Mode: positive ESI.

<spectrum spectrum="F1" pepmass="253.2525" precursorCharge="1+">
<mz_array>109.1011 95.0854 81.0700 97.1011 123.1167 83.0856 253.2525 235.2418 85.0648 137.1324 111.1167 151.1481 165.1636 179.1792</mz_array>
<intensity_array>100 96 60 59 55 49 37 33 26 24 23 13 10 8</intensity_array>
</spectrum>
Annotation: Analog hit: Ambroxdiol | CC1(C)CCCC2(C)C1CCC(C)(O)C2CCO | [M+H-H2O]+ | delta +16.0313 | +CH4. That gives C17H33O+. The formula is firmer than the structure. RT = 10.6 min.
Peak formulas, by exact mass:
253.2525 = C17H33O+ (precursor)
235.2418 = C17H31+ (loss of H2O)
179.1792 = C13H23+ (loss of C4H10O)
165.1636 = C12H21+ (loss of C5H12O)
151.1481 = C11H19+
137.1324 = C10H17+
123.1167 = C9H15+
111.1167 = C8H15+
109.1011 = C8H13+
97.1011 = C7H13+
95.0854 = C7H11+
85.0648 = C5H9O+
83.0856 = C6H11+
81.0700 = C6H9+

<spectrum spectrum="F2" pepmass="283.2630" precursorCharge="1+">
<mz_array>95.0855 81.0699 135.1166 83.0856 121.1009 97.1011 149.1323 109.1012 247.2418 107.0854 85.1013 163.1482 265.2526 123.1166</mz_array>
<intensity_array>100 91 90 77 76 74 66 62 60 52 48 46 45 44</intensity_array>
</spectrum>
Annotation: The ion is C18H35O2+. (p = 1.00). RT = 10.6 min.
Peak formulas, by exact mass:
265.2526 = C18H33O+ (loss of H2O)
247.2418 = C18H31+ (loss of 2 H2O)
149.1323 = C11H17+
135.1166 = C10H15+
123.1166 = C9H15+
121.1009 = C9H13+
109.1012 = C8H13+
107.0854 = C8H11+
97.1011 = C7H13+
95.0855 = C7H11+
85.1013 = C6H13+
83.0856 = C6H11+
81.0699 = C6H9+

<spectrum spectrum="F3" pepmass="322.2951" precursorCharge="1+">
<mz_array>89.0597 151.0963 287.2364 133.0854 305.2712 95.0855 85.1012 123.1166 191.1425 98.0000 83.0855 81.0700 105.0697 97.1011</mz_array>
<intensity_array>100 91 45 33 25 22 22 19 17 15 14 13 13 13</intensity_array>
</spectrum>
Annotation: Ion C17H40NO4+, likely [M+NH4]+ of C17H36O4; structure open. (p = 0.94). RT = 10.7 min.
Peak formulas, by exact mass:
151.0963 = C6H15O4+
123.1166 = C9H15+
105.0697 = C8H9+
97.1011 = C7H13+
95.0855 = C7H11+
85.1012 = C6H13+
83.0855 = C6H11+
81.0700 = C6H9+
Candidates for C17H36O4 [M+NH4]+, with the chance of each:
2-[2-(2-undecoxyethoxy)ethoxy]ethanol, CCCCCCCCCCCOCCOCCOCCO 47%
not listed 53%

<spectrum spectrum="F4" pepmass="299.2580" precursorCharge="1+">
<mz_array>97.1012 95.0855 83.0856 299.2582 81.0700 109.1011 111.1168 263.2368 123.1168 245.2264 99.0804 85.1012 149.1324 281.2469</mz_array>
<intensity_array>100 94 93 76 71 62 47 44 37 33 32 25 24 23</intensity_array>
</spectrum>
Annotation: The ion is C18H35O3+. (p = 1.00). RT = 10.7 min.
Peak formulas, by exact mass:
299.2582 = C18H35O3+ (precursor)
281.2469 = C18H33O2+ (loss of H2O)
263.2368 = C18H31O+ (loss of 2 H2O)
245.2264 = C18H29+ (loss of 3 H2O)
149.1324 = C11H17+
123.1168 = C9H15+
111.1168 = C8H15+
109.1011 = C8H13+
99.0804 = C6H11O+
97.1012 = C7H13+
95.0855 = C7H11+
85.1012 = C6H13+
83.0856 = C6H11+
81.0700 = C6H9+

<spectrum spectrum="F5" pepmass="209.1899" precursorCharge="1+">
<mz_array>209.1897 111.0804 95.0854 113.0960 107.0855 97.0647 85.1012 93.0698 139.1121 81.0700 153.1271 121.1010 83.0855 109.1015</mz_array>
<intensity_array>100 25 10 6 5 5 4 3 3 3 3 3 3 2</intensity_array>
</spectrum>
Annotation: The ion is C14H25O+. (p = 1.00). RT = 10.7 min.
Peak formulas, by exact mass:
209.1897 = C14H25O+ (precursor)
153.1271 = C10H17O+ (loss of C4H8)
139.1121 = C9H15O+ (loss of C5H10)
121.1010 = C9H13+ (loss of C5H12O)
113.0960 = C7H13O+ (loss of C7H12)
111.0804 = C7H11O+ (loss of C7H14)
109.1015 = C8H13+
107.0855 = C8H11+
97.0647 = C6H9O+
95.0854 = C7H11+
93.0698 = C7H9+
85.1012 = C6H13+
83.0855 = C6H11+
81.0700 = C6H9+

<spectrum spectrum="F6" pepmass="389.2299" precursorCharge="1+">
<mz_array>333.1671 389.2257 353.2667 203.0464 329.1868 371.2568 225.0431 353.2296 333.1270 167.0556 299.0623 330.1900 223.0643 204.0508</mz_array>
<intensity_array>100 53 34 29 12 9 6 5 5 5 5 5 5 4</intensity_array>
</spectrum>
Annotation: Unknown. RT = 10.7 min

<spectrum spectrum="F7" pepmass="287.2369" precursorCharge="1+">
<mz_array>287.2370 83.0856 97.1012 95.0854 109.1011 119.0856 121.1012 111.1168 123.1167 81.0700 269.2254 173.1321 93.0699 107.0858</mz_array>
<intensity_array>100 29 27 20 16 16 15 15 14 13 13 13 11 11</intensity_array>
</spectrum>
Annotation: The ion is C20H31O+. (p = 1.00). RT = 10.7 min.
Peak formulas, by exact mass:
287.2370 = C20H31O+ (precursor)
269.2254 = C20H29+ (loss of H2O)
173.1321 = C13H17+
123.1167 = C9H15+
121.1012 = C9H13+
119.0856 = C9H11+
111.1168 = C8H15+
109.1011 = C8H13+
107.0858 = C8H11+
97.1012 = C7H13+
95.0854 = C7H11+
93.0699 = C7H9+
83.0856 = C6H11+
81.0700 = C6H9+

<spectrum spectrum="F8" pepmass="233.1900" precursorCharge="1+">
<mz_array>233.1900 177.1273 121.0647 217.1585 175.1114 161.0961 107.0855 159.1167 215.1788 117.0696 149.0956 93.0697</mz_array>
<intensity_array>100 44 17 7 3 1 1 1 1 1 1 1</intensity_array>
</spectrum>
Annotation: The ion is C16H25O+. (p = 1.00). RT = 10.8 min.
Peak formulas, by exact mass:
233.1900 = C16H25O+ (precursor)
217.1585 = C15H21O+ (loss of CH4)
177.1273 = C12H17O+ (loss of C4H8)
175.1114 = C12H15O+ (loss of C4H10)
121.0647 = C8H9O+

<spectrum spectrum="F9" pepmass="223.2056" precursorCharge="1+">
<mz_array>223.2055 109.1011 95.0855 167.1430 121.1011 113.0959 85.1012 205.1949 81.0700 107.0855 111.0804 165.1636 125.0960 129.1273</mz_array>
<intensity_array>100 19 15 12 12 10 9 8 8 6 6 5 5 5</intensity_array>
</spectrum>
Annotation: Ion C15H27O+, likely [M+H]+ of C15H26O; structure open. (p = 0.74). RT = 10.8 min.
Peak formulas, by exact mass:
223.2055 = C15H27O+ (precursor)
205.1949 = C15H25+ (loss of H2O)
167.1430 = C11H19O+ (loss of C4H8)
165.1636 = C12H21+ (loss of C3H6O)
129.1273 = C8H17O+ (loss of C7H10)
125.0960 = C8H13O+ (loss of C7H14)
121.1011 = C9H13+
113.0959 = C7H13O+
111.0804 = C7H11O+
109.1011 = C8H13+
107.0855 = C8H11+
95.0855 = C7H11+
85.1012 = C6H13+
81.0700 = C6H9+

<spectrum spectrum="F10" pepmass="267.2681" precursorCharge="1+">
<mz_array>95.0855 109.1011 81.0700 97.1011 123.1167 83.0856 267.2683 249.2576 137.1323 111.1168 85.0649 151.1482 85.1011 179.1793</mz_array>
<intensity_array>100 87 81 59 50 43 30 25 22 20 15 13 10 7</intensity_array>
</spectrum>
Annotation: The ion is C18H35O+. (p = 1.00). RT = 10.9 min.
Peak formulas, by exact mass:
267.2683 = C18H35O+ (precursor)
249.2576 = C18H33+ (loss of H2O)
179.1793 = C13H23+ (loss of C5H12O)
151.1482 = C11H19+
137.1323 = C10H17+
123.1167 = C9H15+
111.1168 = C8H15+
109.1011 = C8H13+
97.1011 = C7H13+
95.0855 = C7H11+
85.1011 = C6H13+
85.0649 = C5H9O+
83.0856 = C6H11+
81.0700 = C6H9+

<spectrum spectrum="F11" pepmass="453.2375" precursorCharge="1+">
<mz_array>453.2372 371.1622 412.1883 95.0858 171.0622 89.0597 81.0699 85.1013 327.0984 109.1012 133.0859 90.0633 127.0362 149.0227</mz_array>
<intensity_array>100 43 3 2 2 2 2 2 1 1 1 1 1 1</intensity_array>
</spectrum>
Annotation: Unassigned. RT = 10.9 min

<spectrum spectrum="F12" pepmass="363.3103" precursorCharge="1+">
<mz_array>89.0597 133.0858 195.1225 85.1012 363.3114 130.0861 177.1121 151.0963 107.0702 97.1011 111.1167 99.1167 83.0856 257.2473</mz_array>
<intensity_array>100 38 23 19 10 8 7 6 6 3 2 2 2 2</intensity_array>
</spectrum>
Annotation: The ion is C20H43O5+. (p = 1.00). RT = 10.9 min.
Peak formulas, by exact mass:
363.3114 = C20H43O5+ (precursor)
195.1225 = C8H19O5+
151.0963 = C6H15O4+
107.0702 = C4H11O3+
85.1012 = C6H13+

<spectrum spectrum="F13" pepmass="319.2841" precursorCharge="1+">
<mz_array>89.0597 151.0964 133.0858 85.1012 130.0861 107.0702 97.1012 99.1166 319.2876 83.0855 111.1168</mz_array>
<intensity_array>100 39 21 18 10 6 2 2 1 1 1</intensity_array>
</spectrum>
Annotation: [M+H]+ of Triethylene Glycol Monododecyl Ether (C18H38O4); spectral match. CCCCCCCCCCCCOCCOCCOCCO Chain, branch and double-bond positions are not determined. RT = 10.9 min.
Peak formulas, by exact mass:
319.2876 = C18H39O4+ (precursor)
151.0964 = C6H15O4+
111.1168 = C8H15+
107.0702 = C4H11O3+
99.1166 = C7H15+
97.1012 = C7H13+
85.1012 = C6H13+

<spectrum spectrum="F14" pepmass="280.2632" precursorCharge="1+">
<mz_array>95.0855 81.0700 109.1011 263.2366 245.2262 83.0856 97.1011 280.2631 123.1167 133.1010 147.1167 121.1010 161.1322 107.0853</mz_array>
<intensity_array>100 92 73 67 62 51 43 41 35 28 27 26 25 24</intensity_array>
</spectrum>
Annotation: The ion is C18H34NO+. (p = 0.99). RT = 10.9 min.
Peak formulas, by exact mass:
280.2631 = C18H34NO+ (precursor)
263.2366 = C18H31O+ (loss of NH3)
245.2262 = C18H29+ (loss of H2O + NH3)
147.1167 = C11H15+
133.1010 = C10H13+
123.1167 = C9H15+
121.1010 = C9H13+
109.1011 = C8H13+
107.0853 = C8H11+
97.1011 = C7H13+
95.0855 = C7H11+
83.0856 = C6H11+
81.0700 = C6H9+

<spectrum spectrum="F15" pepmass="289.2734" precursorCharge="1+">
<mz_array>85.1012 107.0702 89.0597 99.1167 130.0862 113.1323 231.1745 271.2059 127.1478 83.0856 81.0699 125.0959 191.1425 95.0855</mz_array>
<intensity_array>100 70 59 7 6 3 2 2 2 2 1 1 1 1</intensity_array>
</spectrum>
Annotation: Ion C17H37O3+, likely [M+H]+ of C17H36O3; structure open. (p = 0.98). RT = 10.9 min.
Peak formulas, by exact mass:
107.0702 = C4H11O3+
99.1167 = C7H15+
85.1012 = C6H13+
Candidates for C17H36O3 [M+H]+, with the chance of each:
2-(2-tridecoxyethoxy)ethanol, CCCCCCCCCCCCCOCCOCCO 10%
not listed 90%

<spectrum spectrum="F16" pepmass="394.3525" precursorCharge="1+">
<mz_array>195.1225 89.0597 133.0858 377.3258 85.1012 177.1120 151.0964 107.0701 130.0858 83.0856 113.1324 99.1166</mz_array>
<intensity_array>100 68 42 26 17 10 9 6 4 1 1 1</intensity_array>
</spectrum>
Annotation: Ion C21H48NO5+, likely [M+NH4]+ of C21H44O5; structure open. Likely class: Organooxygen compounds. (p = 0.96). RT = 10.9 min.
Peak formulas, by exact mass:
377.3258 = C21H45O5+ (loss of NH3)
195.1225 = C8H19O5+
151.0964 = C6H15O4+
107.0701 = C4H11O3+
85.1012 = C6H13+
Candidates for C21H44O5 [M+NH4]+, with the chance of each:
2-[2-[2-(2-tridecoxyethoxy)ethoxy]ethoxy]ethanol, CCCCCCCCCCCCCOCCOCCOCCOCCO 13%
2-[2-[2-(2-tridecan-7-yloxyethoxy)ethoxy]ethoxy]ethanol, CCCCCCC(CCCCCC)OCCOCCOCCOCCO 6%
CCCCCCCCCCCC(C)OCCOCCOCCOCCO (in silico) 4%
not listed 77%

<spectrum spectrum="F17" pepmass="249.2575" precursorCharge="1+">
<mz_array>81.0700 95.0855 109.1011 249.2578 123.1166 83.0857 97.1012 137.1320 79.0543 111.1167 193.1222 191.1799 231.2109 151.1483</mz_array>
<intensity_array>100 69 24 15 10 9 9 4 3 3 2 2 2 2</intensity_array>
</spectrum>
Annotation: The ion is C18H33+. (p = 1.00). RT = 11.0 min.
Peak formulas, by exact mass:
249.2578 = C18H33+ (precursor)
137.1320 = C10H17+
123.1166 = C9H15+
109.1011 = C8H13+
97.1012 = C7H13+
95.0855 = C7H11+
83.0857 = C6H11+
81.0700 = C6H9+

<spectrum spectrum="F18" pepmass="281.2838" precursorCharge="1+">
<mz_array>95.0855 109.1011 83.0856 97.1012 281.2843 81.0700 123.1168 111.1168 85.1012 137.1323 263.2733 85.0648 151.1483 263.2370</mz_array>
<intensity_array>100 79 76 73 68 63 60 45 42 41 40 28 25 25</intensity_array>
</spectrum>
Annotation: The ion is C19H37O+. (p = 1.00). RT = 11.0 min.
Peak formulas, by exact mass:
281.2843 = C19H37O+ (precursor)
263.2733 = C19H35+ (loss of H2O)
151.1483 = C11H19+
137.1323 = C10H17+
123.1168 = C9H15+
111.1168 = C8H15+
109.1011 = C8H13+
97.1012 = C7H13+
95.0855 = C7H11+
85.1012 = C6H13+
85.0648 = C5H9O+
83.0856 = C6H11+
81.0700 = C6H9+

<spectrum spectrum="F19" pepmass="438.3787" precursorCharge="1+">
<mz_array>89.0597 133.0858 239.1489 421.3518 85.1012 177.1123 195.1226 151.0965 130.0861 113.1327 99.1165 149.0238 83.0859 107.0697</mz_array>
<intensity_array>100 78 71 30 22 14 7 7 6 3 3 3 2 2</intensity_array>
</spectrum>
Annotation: Ion C23H52NO6+, likely [M+NH4]+ of C23H48O6; structure open. Likely class: Organooxygen compounds. (p = 0.99). RT = 11.0 min.
Peak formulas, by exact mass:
421.3518 = C23H49O6+ (loss of NH3)
239.1489 = C10H23O6+
195.1226 = C8H19O5+
151.0965 = C6H15O4+
85.1012 = C6H13+
Candidates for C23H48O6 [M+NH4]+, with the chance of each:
2-[2-[2-[2-(2-tridecoxyethoxy)ethoxy]ethoxy]ethoxy]ethanol, CCCCCCCCCCCCCOCCOCCOCCOCCOCCO 30%
not listed 70%

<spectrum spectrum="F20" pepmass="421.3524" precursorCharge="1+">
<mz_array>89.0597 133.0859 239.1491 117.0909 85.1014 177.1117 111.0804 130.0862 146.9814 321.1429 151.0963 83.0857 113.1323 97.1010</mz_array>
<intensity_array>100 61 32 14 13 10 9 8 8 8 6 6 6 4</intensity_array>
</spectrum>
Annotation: Ion C23H49O6+, likely [M+H]+ of C23H48O6; structure open. (p = 0.90). RT = 11.0 min.
Peak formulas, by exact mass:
239.1491 = C10H23O6+
151.0963 = C6H15O4+
117.0909 = C6H13O2+
113.1323 = C8H17+
111.0804 = C7H11O+
97.1010 = C7H13+
85.1014 = C6H13+
83.0857 = C6H11+
Candidates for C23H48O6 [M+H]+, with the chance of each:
2-[2-[2-[2-(2-tridecoxyethoxy)ethoxy]ethoxy]ethoxy]ethanol, CCCCCCCCCCCCCOCCOCCOCCOCCOCCO 46%
CC(C)CC(C)CC(C)CC(C)COCCOCCOCCOCCOCCO 4%
CC(C)CC(C)CCCC(C)CCOCCOCCOCCOCCOCCO 3%
not listed 47%

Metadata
Source given for the study: environmental samples
Mass spectrometer: Q Exactive
Study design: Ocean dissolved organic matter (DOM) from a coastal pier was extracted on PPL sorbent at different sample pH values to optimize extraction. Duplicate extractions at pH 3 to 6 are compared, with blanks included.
Preparation in this study: PPL solid-phase extraction of seawater DOM acidified to different pH; non-targeted LC-MS/MS on Q Exactive.
Treatment: sample pH 4 before extraction
Extract: PPL solid-phase extraction at pH 4
Material: seawater dissolved organic matter
Setting: coastal pier, seawater
Data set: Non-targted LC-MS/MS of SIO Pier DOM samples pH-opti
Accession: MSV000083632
